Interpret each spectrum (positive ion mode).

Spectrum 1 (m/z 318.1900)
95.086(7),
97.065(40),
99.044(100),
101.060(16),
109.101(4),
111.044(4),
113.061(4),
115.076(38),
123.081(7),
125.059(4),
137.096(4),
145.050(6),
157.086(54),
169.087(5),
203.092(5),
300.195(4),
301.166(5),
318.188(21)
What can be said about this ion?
Assigned ions: 157.086 C8H13O3+, 99.044 C5H7O2+. C15H28NO6+; most likely C15H24O6 as [M+NH4]+. No structure assigned. (p = 0.93). It comes off at 3.2 min.

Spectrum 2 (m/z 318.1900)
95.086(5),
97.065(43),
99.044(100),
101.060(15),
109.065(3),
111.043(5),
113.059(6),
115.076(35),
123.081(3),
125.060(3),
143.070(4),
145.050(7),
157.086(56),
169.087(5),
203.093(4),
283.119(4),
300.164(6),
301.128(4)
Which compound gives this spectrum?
C15H28NO6+; most likely C15H24O6 as [M+NH4]+. No structure assigned. (p = 0.92). It comes off at 3.0 min.

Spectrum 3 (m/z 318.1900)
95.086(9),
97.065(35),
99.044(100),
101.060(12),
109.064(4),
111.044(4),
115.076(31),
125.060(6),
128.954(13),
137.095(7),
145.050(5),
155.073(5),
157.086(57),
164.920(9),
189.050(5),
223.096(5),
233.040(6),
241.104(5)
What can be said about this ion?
Assigned ions: 157.086 C8H13O3+, 99.044 C5H7O2+, 97.065 C6H9O+. C15H28NO6+; most likely C15H24O6 as [M+NH4]+. No structure assigned. (p = 0.91). It comes off at 2.5 min.

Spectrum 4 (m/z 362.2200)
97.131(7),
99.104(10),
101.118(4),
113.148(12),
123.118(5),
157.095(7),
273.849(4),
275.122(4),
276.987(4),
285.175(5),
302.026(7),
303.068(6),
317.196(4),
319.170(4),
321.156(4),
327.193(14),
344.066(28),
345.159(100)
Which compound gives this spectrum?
No confident match or formula. It comes off at 3.0 min.

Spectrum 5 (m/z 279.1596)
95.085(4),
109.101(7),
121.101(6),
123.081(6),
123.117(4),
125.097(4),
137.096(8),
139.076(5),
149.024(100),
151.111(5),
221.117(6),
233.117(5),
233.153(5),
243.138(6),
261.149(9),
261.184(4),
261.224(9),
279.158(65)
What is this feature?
C16H23O4+; most likely C16H22O4 as [M+H]+. No structure assigned. Likely class: Benzene and substituted derivatives. (p = 0.95). It comes off at 3.4 min.
Structure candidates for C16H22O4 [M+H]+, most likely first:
- 0.30 Dibutyl phthalate, CCCCOC(=O)c1ccccc1C(=O)OCCCC
- 0.07 Diisobutyl phthalate, CC(C)COC(=O)c1ccccc1C(=O)OCC(C)C
- 0.06 MEHP, CCCCC(CC)COC(=O)c1ccccc1C(=O)O
- 0.05 Octyl hydrogen phthalate, CCCCCCCCOC(=O)c1ccccc1C(=O)O
- 0.52 none of these

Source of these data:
Mass spectrometer: LTQ Velos ETD
Run type: blank
Method: lipidomics LC-MS/MS positive mode
Data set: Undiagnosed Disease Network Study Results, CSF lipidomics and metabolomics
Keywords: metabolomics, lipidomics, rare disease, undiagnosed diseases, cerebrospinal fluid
